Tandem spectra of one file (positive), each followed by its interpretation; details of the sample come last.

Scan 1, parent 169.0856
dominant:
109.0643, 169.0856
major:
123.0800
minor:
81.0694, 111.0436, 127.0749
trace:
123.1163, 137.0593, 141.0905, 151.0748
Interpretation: The ion is C9H13O3+. Confidence 1.00. Observed at 5.3 min.
Peaks:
  81.0694 C6H9+ loss of C3H4O3
  109.0643 C7H9O+ loss of C2H4O2
  111.0436 C6H7O2+ loss of C3H6O
  127.0749 C7H11O2+ loss of C2H2O
  141.0905 C8H13O2+ loss of CO
  151.0748 C9H11O2+ loss of H2O
  169.0856 C9H13O3+ (precursor)

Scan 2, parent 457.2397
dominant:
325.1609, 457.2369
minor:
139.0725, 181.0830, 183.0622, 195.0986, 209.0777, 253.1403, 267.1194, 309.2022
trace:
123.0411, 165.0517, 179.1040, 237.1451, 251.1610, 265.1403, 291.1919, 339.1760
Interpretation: Likely formula C21H38O9 ([M+Na]+, ion C21H38NaO9+). Confidence 0.92. Observed at 5.1 min.
Peaks:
  139.0725 C6H12NaO2+
  165.0517 C7H10NaO3+
  179.1040 C9H16NaO2+
  181.0830 C8H14NaO3+
  183.0622 C7H12NaO4+
  195.0986 C9H16NaO3+
  209.0777 C9H14NaO4+
  237.1451 C12H22NaO3+
  251.1610 C13H24NaO3+
  253.1403 C12H22NaO4+
  265.1403 C13H22NaO4+
  267.1194 C12H20NaO5+
  291.1919 C16H28NaO3+
  309.2022 C16H30NaO4+
  325.1609 C15H26NaO6+
  339.1760 C16H28NaO6+
  457.2369 C21H38NaO9+ (precursor)

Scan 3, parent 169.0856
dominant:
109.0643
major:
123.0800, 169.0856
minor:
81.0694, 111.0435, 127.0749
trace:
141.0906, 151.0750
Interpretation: Likely formula C9H12O3 ([M+H]+, ion C9H13O3+). Confidence 0.82. Observed at 5.6 min.
Candidates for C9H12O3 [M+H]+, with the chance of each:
  3-methyl-2-(3-oxobutyl)-2H-furan-5-one, CC(=O)CCC1OC(=O)C=C1C 0.14
  3,5-dimethyl-5-(2-oxopropyl)furan-2-one, CC(=O)CC1(C)C=C(C)C(=O)O1 0.14
  CC(=O)CCC1=C(C)COC1=O (in silico) 0.05
  other 0.67
Peaks:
  81.0694 C6H9+ loss of C3H4O3
  109.0643 C7H9O+ loss of C2H4O2
  111.0435 C6H7O2+ loss of C3H6O
  127.0749 C7H11O2+ loss of C2H2O
  141.0906 C8H13O2+ loss of CO
  151.0750 C9H11O2+ loss of H2O
  169.0856 C9H13O3+ (precursor)

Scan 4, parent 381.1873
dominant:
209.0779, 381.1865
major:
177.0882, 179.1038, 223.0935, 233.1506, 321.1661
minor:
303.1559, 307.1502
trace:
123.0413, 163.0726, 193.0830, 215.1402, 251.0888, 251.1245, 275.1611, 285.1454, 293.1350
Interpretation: Likely formula C18H30O7 ([M+Na]+, ion C18H30NaO7+). Confidence 0.96. Observed at 6.1 min.
Peaks:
  163.0726 C8H12NaO2+
  177.0882 C9H14NaO2+
  179.1038 C9H16NaO2+
  193.0830 C9H14NaO3+
  209.0779 C9H14NaO4+
  215.1402 C13H20NaO+
  223.0935 C10H16NaO4+
  233.1506 C13H22NaO2+
  251.0888 C11H16NaO5+
  251.1245 C12H20NaO4+
  275.1611 C15H24NaO3+
  293.1350 C14H22NaO5+ loss of C4H8O2
  307.1502 C15H24NaO5+ loss of C3H6O2
  321.1661 C16H26NaO5+ loss of C2H4O2
  381.1865 C18H30NaO7+ (precursor)

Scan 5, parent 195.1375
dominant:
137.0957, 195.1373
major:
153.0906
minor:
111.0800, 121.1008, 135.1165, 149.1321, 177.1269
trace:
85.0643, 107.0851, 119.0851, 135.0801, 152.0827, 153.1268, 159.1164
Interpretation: The ion is C12H19O2+. Confidence 1.00. Observed at 5.9 min.
Peaks:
  111.0800 C7H11O+ loss of C5H8O
  119.0851 C9H11+ loss of C3H8O2
  121.1008 C9H13+ loss of C3H6O2
  135.1165 C10H15+ loss of C2H4O2
  137.0957 C9H13O+ loss of C3H6O
  149.1321 C11H17+ loss of CH2O2
  153.0906 C9H13O2+ loss of C3H6
  159.1164 C12H15+ loss of 2 H2O
  177.1269 C12H17O+ loss of H2O
  195.1373 C12H19O2+ (precursor)

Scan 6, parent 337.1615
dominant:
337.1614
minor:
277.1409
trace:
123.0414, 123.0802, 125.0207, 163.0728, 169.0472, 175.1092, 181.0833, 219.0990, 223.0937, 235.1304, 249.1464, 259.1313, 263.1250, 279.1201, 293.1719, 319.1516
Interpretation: Likely formula C16H26O6 ([M+Na]+, ion C16H26NaO6+). Confidence 0.95. Observed at 5.5 min.
Peaks:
  125.0207 C4H6NaO3+
  163.0728 C8H12NaO2+
  169.0472 C6H10NaO4+
  175.1092 C10H16NaO+
  181.0833 C8H14NaO3+
  219.0990 C11H16NaO3+
  223.0937 C10H16NaO4+
  277.1409 C14H22NaO4+ loss of C2H4O2
  293.1719 C15H26NaO4+ loss of CO2
  319.1516 C16H24NaO5+ loss of H2O
  337.1614 C16H26NaO6+ (precursor)

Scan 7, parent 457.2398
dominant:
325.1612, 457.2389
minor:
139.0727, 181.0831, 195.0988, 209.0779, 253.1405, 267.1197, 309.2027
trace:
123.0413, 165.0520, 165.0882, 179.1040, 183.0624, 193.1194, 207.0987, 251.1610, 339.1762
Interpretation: Likely formula C21H38O9 ([M+Na]+, ion C21H38NaO9+). Confidence 0.92. Observed at 5.2 min.
Peaks:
  139.0727 C6H12NaO2+
  165.0520 C7H10NaO3+
  165.0882 C8H14NaO2+
  179.1040 C9H16NaO2+
  181.0831 C8H14NaO3+
  183.0624 C7H12NaO4+
  193.1194 C10H18NaO2+
  195.0988 C9H16NaO3+
  207.0987 C10H16NaO3+
  209.0779 C9H14NaO4+
  251.1610 C13H24NaO3+
  253.1405 C12H22NaO4+
  267.1197 C12H20NaO5+
  325.1612 C15H26NaO6+
  339.1762 C16H28NaO6+
  457.2389 C21H38NaO9+ (precursor)

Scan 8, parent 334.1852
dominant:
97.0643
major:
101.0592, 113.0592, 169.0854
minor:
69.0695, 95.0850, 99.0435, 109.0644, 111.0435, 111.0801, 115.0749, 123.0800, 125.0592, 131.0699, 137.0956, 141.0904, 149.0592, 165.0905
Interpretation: Likely formula C15H24O7 ([M+NH4]+, ion C15H28NO7+). Confidence 0.91. Observed at 6.0 min.
Peaks:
  69.0695 C5H9+
  95.0850 C7H11+
  97.0643 C6H9O+
  99.0435 C5H7O2+
  101.0592 C5H9O2+
  109.0644 C7H9O+
  111.0435 C6H7O2+
  111.0801 C7H11O+
  113.0592 C6H9O2+
  115.0749 C6H11O2+
  125.0592 C7H9O2+
  131.0699 C6H11O3+
  137.0956 C9H13O+
  141.0904 C8H13O2+
  149.0592 C9H9O2+
  165.0905 C10H13O2+
  169.0854 C9H13O3+

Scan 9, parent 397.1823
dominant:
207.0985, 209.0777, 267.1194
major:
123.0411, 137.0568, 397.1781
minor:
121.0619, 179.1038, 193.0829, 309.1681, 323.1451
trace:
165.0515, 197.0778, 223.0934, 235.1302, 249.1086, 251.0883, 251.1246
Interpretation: Likely formula C18H30O8 ([M+Na]+, ion C18H30NaO8+). Confidence 0.93. Observed at 5.9 min.
Peaks:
  121.0619 C6H10NaO+
  137.0568 C6H10NaO2+
  165.0515 C7H10NaO3+
  179.1038 C9H16NaO2+
  193.0829 C9H14NaO3+
  197.0778 C8H14NaO4+
  207.0985 C10H16NaO3+
  209.0777 C9H14NaO4+
  223.0934 C10H16NaO4+
  235.1302 C12H20NaO3+
  249.1086 C12H18NaO4+
  251.0883 C11H16NaO5+
  251.1246 C12H20NaO4+
  267.1194 C12H20NaO5+
  323.1451 C15H24NaO6+ loss of C3H6O2
  397.1781 C18H30NaO8+ (precursor)

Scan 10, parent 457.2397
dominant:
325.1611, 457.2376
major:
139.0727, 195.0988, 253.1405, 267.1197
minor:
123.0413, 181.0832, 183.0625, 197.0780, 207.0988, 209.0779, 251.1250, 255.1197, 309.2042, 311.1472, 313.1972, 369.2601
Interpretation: Likely formula C21H38O9 ([M+Na]+, ion C21H38NaO9+). Confidence 0.91. Observed at 5.4 min.
Peaks:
  139.0727 C6H12NaO2+
  181.0832 C8H14NaO3+
  183.0625 C7H12NaO4+
  195.0988 C9H16NaO3+
  197.0780 C8H14NaO4+
  207.0988 C10H16NaO3+
  209.0779 C9H14NaO4+
  251.1250 C12H20NaO4+
  253.1405 C12H22NaO4+
  255.1197 C11H20NaO5+
  267.1197 C12H20NaO5+
  311.1472 C14H24NaO6+
  313.1972 C15H30NaO5+
  325.1611 C15H26NaO6+
  457.2376 C21H38NaO9+ (precursor)

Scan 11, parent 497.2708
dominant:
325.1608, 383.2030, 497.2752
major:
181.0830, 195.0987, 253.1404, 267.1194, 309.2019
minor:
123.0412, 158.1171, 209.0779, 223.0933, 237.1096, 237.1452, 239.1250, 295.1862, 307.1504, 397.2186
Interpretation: Unassigned. Observed at 6.2 min.

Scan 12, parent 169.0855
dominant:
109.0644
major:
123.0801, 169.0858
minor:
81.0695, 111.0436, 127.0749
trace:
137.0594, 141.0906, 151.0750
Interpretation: The ion is C9H13O3+. Confidence 1.00. Observed at 5.2 min.
Peaks:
  81.0695 C6H9+ loss of C3H4O3
  109.0644 C7H9O+ loss of C2H4O2
  111.0436 C6H7O2+ loss of C3H6O
  127.0749 C7H11O2+ loss of C2H2O
  141.0906 C8H13O2+ loss of CO
  151.0750 C9H11O2+ loss of H2O
  169.0858 C9H13O3+ (precursor)

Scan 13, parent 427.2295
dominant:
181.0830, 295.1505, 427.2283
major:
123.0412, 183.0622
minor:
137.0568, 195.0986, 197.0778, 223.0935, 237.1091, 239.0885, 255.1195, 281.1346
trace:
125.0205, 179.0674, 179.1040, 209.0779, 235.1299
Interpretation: Likely formula C20H36O8 ([M+Na]+, ion C20H36NaO8+). Confidence 0.96. Observed at 5.8 min.
Peaks:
  125.0205 C4H6NaO3+
  137.0568 C6H10NaO2+
  179.0674 C8H12NaO3+
  179.1040 C9H16NaO2+
  181.0830 C8H14NaO3+
  183.0622 C7H12NaO4+
  195.0986 C9H16NaO3+
  197.0778 C8H14NaO4+
  209.0779 C9H14NaO4+
  223.0935 C10H16NaO4+
  235.1299 C12H20NaO3+
  237.1091 C11H18NaO4+
  239.0885 C10H16NaO5+
  255.1195 C11H20NaO5+
  281.1346 C13H22NaO5+
  295.1505 C14H24NaO5+
  427.2283 C20H36NaO8+ (precursor)

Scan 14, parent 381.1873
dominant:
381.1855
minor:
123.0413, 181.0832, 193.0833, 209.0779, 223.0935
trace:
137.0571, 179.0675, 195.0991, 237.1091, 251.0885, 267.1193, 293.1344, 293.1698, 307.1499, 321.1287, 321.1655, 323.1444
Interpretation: Likely formula C18H30O7 ([M+Na]+, ion C18H30NaO7+). Confidence 0.95. Observed at 5.5 min.
Peaks:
  137.0571 C6H10NaO2+
  179.0675 C8H12NaO3+
  181.0832 C8H14NaO3+
  193.0833 C9H14NaO3+
  195.0991 C9H16NaO3+
  209.0779 C9H14NaO4+
  223.0935 C10H16NaO4+
  237.1091 C11H18NaO4+
  251.0885 C11H16NaO5+
  267.1193 C12H20NaO5+
  293.1344 C14H22NaO5+ loss of C4H8O2
  293.1698 C15H26NaO4+ loss of C3H4O3
  307.1499 C15H24NaO5+ loss of C3H6O2
  321.1287 C15H22NaO6+ loss of C3H8O
  321.1655 C16H26NaO5+ loss of C2H4O2
  323.1444 C15H24NaO6+ loss of C3H6O
  381.1855 C18H30NaO7+ (precursor)

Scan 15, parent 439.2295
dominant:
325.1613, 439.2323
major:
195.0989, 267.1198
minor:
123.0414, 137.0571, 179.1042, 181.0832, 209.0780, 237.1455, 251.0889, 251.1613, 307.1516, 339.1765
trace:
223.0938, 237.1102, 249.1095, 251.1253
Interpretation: Likely formula C21H36O8 ([M+Na]+, ion C21H36NaO8+). Confidence 0.97. Observed at 5.7 min.
Peaks:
  137.0571 C6H10NaO2+
  179.1042 C9H16NaO2+
  181.0832 C8H14NaO3+
  195.0989 C9H16NaO3+
  209.0780 C9H14NaO4+
  223.0938 C10H16NaO4+
  237.1455 C12H22NaO3+
  249.1095 C12H18NaO4+
  251.0889 C11H16NaO5+
  251.1613 C13H24NaO3+
  307.1516 C15H24NaO5+
  439.2323 C21H36NaO8+ (precursor)

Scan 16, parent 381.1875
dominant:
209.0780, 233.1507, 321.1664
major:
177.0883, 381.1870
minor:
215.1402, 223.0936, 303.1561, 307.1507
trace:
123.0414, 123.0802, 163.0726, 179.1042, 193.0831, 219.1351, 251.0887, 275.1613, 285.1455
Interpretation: Likely formula C18H30O7 ([M+Na]+, ion C18H30NaO7+). Confidence 0.92. Observed at 6.1 min.
Peaks:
  163.0726 C8H12NaO2+
  177.0883 C9H14NaO2+
  179.1042 C9H16NaO2+
  193.0831 C9H14NaO3+
  209.0780 C9H14NaO4+
  215.1402 C13H20NaO+
  219.1351 C12H20NaO2+
  223.0936 C10H16NaO4+
  233.1507 C13H22NaO2+
  251.0887 C11H16NaO5+
  321.1664 C16H26NaO5+ loss of C2H4O2
  381.1870 C18H30NaO7+ (precursor)

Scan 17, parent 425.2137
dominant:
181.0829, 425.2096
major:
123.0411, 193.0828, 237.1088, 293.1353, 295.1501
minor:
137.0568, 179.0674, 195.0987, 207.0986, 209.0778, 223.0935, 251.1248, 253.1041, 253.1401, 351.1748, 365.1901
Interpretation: Likely formula C20H34O8 ([M+Na]+, ion C20H34NaO8+). Confidence 0.91. Observed at 6.2 min.
Peaks:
  137.0568 C6H10NaO2+
  179.0674 C8H12NaO3+
  181.0829 C8H14NaO3+
  193.0828 C9H14NaO3+
  195.0987 C9H16NaO3+
  207.0986 C10H16NaO3+
  209.0778 C9H14NaO4+
  223.0935 C10H16NaO4+
  237.1088 C11H18NaO4+
  251.1248 C12H20NaO4+
  253.1041 C11H18NaO5+
  253.1401 C12H22NaO4+
  293.1353 C14H22NaO5+
  295.1501 C14H24NaO5+
  351.1748 C17H28NaO6+ loss of C3H6O2
  365.1901 C18H30NaO6+ loss of C2H4O2
  425.2096 C20H34NaO8+ (precursor)

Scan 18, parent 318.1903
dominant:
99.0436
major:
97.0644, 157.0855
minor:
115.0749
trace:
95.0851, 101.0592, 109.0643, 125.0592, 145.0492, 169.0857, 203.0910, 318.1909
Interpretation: Likely formula C15H24O6 ([M+NH4]+, ion C15H28NO6+). Confidence 0.93. Observed at 5.3 min.
Peaks:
  95.0851 C7H11+
  97.0644 C6H9O+
  99.0436 C5H7O2+
  101.0592 C5H9O2+
  115.0749 C6H11O2+
  145.0492 C6H9O4+
  157.0855 C8H13O3+
  318.1909 C15H28NO6+ (precursor)

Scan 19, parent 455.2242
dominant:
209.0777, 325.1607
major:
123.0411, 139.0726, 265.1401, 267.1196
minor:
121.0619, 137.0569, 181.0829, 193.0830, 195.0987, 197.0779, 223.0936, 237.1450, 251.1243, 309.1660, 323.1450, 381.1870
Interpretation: Likely formula C21H36O9 ([M+Na]+, ion C21H36NaO9+). Confidence 0.92. Observed at 6.2 min.
Peaks:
  121.0619 C6H10NaO+
  137.0569 C6H10NaO2+
  139.0726 C6H12NaO2+
  181.0829 C8H14NaO3+
  193.0830 C9H14NaO3+
  195.0987 C9H16NaO3+
  197.0779 C8H14NaO4+
  209.0777 C9H14NaO4+
  223.0936 C10H16NaO4+
  237.1450 C12H22NaO3+
  251.1243 C12H20NaO4+
  265.1401 C13H22NaO4+
  267.1196 C12H20NaO5+
  309.1660 C15H26NaO5+
  323.1450 C15H24NaO6+
  325.1607 C15H26NaO6+

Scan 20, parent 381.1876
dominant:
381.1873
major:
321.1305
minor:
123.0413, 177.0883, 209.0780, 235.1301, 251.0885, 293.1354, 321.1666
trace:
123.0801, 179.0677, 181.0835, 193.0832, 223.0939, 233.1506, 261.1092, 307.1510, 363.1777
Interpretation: Likely formula C18H30O7 ([M+Na]+, ion C18H30NaO7+). Confidence 0.94. Observed at 5.8 min.
Peaks:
  177.0883 C9H14NaO2+
  179.0677 C8H12NaO3+
  181.0835 C8H14NaO3+
  193.0832 C9H14NaO3+
  209.0780 C9H14NaO4+
  223.0939 C10H16NaO4+
  233.1506 C13H22NaO2+
  235.1301 C12H20NaO3+
  251.0885 C11H16NaO5+
  261.1092 C13H18NaO4+
  321.1305 C15H22NaO6+ loss of C3H8O
  321.1666 C16H26NaO5+ loss of C2H4O2
  363.1777 C18H28NaO6+ loss of H2O
  381.1873 C18H30NaO7+ (precursor)

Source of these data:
Instrument: LTQ Orbitrap Elite
Study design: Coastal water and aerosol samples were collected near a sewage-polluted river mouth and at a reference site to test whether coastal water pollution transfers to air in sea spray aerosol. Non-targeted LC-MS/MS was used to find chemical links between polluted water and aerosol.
Material: sea spray aerosol on filter
Run type: standard
Study: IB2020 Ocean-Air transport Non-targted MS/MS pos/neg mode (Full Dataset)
